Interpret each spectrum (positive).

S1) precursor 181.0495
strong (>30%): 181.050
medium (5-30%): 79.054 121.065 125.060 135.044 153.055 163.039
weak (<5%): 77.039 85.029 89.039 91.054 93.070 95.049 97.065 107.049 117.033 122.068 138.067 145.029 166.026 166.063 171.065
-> Composition C9H9O4+; not identified further. It comes off at 496 s.

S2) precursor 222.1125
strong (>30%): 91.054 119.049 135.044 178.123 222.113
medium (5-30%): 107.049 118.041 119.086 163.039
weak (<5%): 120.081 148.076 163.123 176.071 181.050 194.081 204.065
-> Assigned ions: 178.123 C11H16NO+, 119.049 C8H7O+, 91.054 C7H7+. Composition C12H16NO3+; not identified further. It comes off at 511 s.

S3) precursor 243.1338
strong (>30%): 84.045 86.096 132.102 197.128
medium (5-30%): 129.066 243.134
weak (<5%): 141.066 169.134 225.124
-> Fragments: 197.128 C10H17N2O2+, 86.096 C5H12N+, 84.045 C4H6NO+. Composition C11H19N2O4+; not identified further. Likely class: Carboxylic acids and derivatives. It comes off at 514 s.

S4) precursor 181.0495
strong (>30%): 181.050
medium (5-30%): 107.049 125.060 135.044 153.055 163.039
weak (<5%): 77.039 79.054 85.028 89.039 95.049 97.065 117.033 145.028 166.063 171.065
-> Fragment formulas: 163.039 C9H7O3+, 153.055 C8H9O3+, 135.044 C8H7O2+, 125.060 C7H9O2+. Composition C9H9O4+; not identified further. It comes off at 488 s.

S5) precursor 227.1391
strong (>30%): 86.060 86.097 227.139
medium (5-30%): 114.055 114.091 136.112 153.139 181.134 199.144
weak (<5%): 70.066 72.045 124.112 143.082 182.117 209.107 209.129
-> Peaks explained: 199.144 C10H19N2O2+, 181.134 C10H17N2O+, 153.139 C9H17N2+, 114.055 C5H8NO2+, 86.097 C5H12N+, 86.060 C4H8NO+. Likely formula C11H18N2O3 ([M+H]+, ion C11H19N2O3+). It comes off at 495 s.
Chance of each structure for C11H18N2O3 [M+H]+: CC(C)CC1NC(=O)C2C(O)CCN2C1=O (27%) | cyclo(L-Leu-L-4-Hyp), CC(C)CC1NC(=O)C2CC(O)CN2C1=O (12%) | cyclo(2-Hydroxy-Pro-Leu), CC(C)CC1NC(=O)C2(O)CCCN2C1=O (9%) | CCC(C)C1NC(=O)C2C(O)CCN2C1=O (6%) | CC(C)CC1N=C(O)C2CCC(O)N2C1=O (6%) | something else (40%)

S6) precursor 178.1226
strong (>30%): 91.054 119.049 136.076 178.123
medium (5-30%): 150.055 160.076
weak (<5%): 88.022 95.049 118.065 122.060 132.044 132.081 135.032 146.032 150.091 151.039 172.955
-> Composition C11H16NO+; not identified further. It comes off at 500 s.
Chance of each structure for C11H16NO [M]+: trimethyl(phenacyl)azanium, C[N+](C)(C)CC(=O)c1ccccc1 (31%) | something else (69%)

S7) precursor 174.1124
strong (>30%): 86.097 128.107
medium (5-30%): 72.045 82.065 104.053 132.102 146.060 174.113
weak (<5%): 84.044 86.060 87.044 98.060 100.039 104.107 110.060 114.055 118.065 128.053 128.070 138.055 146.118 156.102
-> Assigned ions: 156.102 C8H14NO2+, 132.102 C6H14NO2+, 128.107 C7H14NO+, 86.097 C5H12N+, 82.065 C5H8N+, 72.045 C3H6NO+. Likely formula C8H15NO3 ([M+H]+, ion C8H16NO3+). It comes off at 502 s.
Chance of each structure for C8H15NO3 [M+H]+: N-acetyl-l-leucine, CC(=O)NC(CC(C)C)C(=O)O (27%) | N-Acetyl-allo-isoleucine, CCC(C)C(NC(C)=O)C(=O)O (6%) | something else (67%)

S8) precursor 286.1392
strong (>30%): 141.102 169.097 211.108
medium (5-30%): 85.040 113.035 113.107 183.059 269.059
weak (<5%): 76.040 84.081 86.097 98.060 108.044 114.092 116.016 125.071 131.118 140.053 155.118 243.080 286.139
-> Fragment formulas: 211.108 C10H15N2O3+, 169.097 C8H13N2O2+. Likely formula C12H19N3O5 ([M+H]+, ion C12H20N3O5+). Likely class: Carboxylic acids and derivatives. It comes off at 507 s.
Chance of each structure for C12H19N3O5 [M+H]+: CC(C)CC1NC(=O)C(CC(=O)NCC(=O)O)NC1=O (in silico) (20%) | something else (80%)

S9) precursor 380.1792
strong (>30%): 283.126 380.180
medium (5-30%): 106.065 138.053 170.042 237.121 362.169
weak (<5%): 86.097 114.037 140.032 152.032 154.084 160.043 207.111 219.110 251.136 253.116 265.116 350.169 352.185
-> Fragments: 283.126 C11H20N2NaO5+, 237.121 C10H18N2NaO3+, 170.042 C5H9NNaO4+. Likely formula C16H27N3O6 ([M+Na]+, ion C16H27N3NaO6+). It comes off at 508 s.

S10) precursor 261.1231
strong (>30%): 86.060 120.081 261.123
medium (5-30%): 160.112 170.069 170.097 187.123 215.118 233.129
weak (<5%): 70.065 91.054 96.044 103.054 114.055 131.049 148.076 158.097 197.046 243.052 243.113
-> Characteristic ions: 120.081 phenylalanine immonium. Level 3: C14H16N2O3 | [M+H]+ | cyclo(-L-Phe-D-6-Hyp) or isomer | N12CCCC1(O)C(=O)NC(Cc1ccccc1)C2=O. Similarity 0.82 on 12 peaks. It comes off at 496 s.

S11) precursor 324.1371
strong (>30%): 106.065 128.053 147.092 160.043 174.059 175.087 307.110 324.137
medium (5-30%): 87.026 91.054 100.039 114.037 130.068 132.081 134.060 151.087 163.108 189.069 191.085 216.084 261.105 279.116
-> Fragments: 307.110 C15H19N2O3S+, 175.087 C10H11N2O+, 174.059 C7H12NO2S+, 160.043 C6H10NO2S+, 128.053 C6H10NS+, 106.065 C7H8N+. Composition C15H22N3O3S+; not identified further. It comes off at 506 s.

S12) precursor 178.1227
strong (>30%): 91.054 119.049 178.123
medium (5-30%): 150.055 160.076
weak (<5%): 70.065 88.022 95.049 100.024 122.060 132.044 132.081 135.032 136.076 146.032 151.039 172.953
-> Peaks explained: 119.049 C8H7O+, 91.054 C7H7+. Composition C11H16NO+; not identified further. It comes off at 519 s.

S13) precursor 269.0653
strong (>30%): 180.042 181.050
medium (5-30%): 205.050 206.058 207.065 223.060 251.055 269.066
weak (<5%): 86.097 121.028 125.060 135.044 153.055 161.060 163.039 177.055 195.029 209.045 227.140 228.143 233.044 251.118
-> Composition C12H13O7+; not identified further. It comes off at 491 s.

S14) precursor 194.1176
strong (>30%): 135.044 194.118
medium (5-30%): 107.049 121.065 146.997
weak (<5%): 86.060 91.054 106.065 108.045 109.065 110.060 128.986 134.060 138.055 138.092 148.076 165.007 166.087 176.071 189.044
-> Peaks explained: 135.044 C8H7O2+, 107.049 C7H7O+. Composition C11H16NO2+; not identified further. It comes off at 519 s.

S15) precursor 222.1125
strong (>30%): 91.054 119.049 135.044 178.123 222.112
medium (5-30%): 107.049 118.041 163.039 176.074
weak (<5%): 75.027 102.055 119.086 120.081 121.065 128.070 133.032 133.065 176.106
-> Fragment formulas: 178.123 C11H16NO+, 135.044 C8H7O2+, 119.049 C8H7O+, 91.054 C7H7+. Composition C12H16NO3+; not identified further. It comes off at 501 s.

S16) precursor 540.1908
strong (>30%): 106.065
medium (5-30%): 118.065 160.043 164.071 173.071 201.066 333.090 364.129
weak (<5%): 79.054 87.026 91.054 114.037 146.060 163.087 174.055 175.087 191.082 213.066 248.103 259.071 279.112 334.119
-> Assigned ions: 160.043 C6H10NO2S+, 118.065 C8H8N+, 106.065 C7H8N+. Likely formula C26H29N5O6S ([M+H]+, ion C26H30N5O6S+). It comes off at 526 s.

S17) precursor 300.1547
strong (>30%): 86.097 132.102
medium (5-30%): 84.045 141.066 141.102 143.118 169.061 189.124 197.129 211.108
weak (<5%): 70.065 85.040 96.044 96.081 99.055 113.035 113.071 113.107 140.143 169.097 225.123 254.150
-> Fragments: 211.108 C10H15N2O3+, 169.061 C7H9N2O3+, 141.102 C7H13N2O+, 132.102 C6H14NO2+, 86.097 C5H12N+, 84.045 C4H6NO+. Composition C13H22N3O5+; not identified further. It comes off at 512 s.

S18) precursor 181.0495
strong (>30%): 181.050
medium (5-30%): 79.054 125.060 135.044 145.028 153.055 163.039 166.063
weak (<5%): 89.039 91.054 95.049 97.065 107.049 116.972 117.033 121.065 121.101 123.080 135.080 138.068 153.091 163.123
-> Main product ions: 163.039 C9H7O3+, 153.055 C8H9O3+, 145.028 C9H5O2+, 135.044 C8H7O2+, 125.060 C7H9O2+, 79.054 C6H7+. Composition C9H9O4+; not identified further. It comes off at 523 s.

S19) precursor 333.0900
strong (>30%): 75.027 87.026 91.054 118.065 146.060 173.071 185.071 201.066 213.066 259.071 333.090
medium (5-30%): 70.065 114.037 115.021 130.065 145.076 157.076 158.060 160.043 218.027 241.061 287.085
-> Main product ions: 259.071 C13H11N2O4+, 173.071 C10H9N2O+, 87.026 C4H7S+. Tentative composition C16H17N2O4S+. It comes off at 525 s.

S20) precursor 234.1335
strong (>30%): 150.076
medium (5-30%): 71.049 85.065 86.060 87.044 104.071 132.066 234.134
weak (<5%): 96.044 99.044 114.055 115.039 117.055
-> Fragments: 150.076 C5H12NO4+, 104.071 C4H10NO2+, 86.060 C4H8NO+, 71.049 C4H7O+. Likely formula C10H19NO5 ([M+H]+, ion C10H20NO5+). It comes off at 531 s.

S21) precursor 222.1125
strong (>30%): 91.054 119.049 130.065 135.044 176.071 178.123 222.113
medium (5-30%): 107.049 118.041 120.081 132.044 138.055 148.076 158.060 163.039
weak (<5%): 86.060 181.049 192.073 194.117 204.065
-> Fragment formulas: 176.071 C10H10NO2+, 130.065 C9H8N+. Composition C12H16NO3+; not identified further. It comes off at 531 s.

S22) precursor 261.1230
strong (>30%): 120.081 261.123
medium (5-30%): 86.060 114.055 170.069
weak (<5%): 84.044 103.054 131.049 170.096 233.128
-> Losses: CO (carbon monoxide) to 233.128. Marker ions: 120.081 phenylalanine immonium. Formula C14H16N2O3, ion [M+H]+. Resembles cyclo(Phe-4-Hyp) (O=C1NC(Cc2ccccc2)C(=O)N2CC(O)CC12) but not peak for peak; possibly an isomer. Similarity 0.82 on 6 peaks. It comes off at 505 s.

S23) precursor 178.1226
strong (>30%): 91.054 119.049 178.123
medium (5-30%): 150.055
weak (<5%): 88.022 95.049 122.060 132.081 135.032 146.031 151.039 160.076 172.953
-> Composition C11H16NO+; not identified further. It comes off at 532 s.
Chance of each structure for C11H16NO [M]+: [(E)-2-(4-hydroxyphenyl)ethenyl]-trimethylazanium, C[N+](C)(C)C=Cc1ccc(O)cc1 (12%) | trimethyl(phenacyl)azanium, C[N+](C)(C)CC(=O)c1ccccc1 (10%) | trimethyl-(4-methylbenzoyl)azanium, Cc1ccc(C(=O)[N+](C)(C)C)cc1 (6%) | (2-formylphenyl)methyl-trimethylazanium, C[N+](C)(C)Cc1ccccc1C=O (5%) | something else (67%)

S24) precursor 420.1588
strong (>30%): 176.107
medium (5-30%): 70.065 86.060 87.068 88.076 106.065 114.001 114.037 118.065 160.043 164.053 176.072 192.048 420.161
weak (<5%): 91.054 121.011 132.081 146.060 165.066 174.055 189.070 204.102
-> Assigned ions: 176.107 C11H14NO+, 160.043 C6H10NO2S+, 88.076 C4H10NO+. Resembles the [M+H]+ spectrum of a known compound (CC(CO)NC(C(=O)NC1C(=O)N2C1SC(C)(C)C2C(=O)O)c1ccccc1, m/z 408.1588); the precursor differs by +C. That gives C20H25N3O5S ([M+H]+). The formula is firmer than the structure. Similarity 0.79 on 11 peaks. It comes off at 529 s.

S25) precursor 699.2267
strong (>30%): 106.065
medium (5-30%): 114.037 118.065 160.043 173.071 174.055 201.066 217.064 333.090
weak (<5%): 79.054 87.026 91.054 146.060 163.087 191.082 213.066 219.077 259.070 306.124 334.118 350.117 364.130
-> Fragments: 174.055 C10H8NO2+, 173.071 C10H9N2O+, 160.043 C6H10NO2S+, 106.065 C7H8N+. Composition C32H39N6O8S2+; not identified further. Likely class: Peptidomimetics. It comes off at 523 s.

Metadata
Species: Ampelomyces
MS platform: Q Exactive
Preparation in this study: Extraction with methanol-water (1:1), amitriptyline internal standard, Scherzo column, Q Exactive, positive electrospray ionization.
This injection: material: fungal Filtrate; method: Scherzo column, positive ESI, Q Exactive; extract: methanol-water (1:1)
Dataset: Tomato Endophyte Positive Mode
Repository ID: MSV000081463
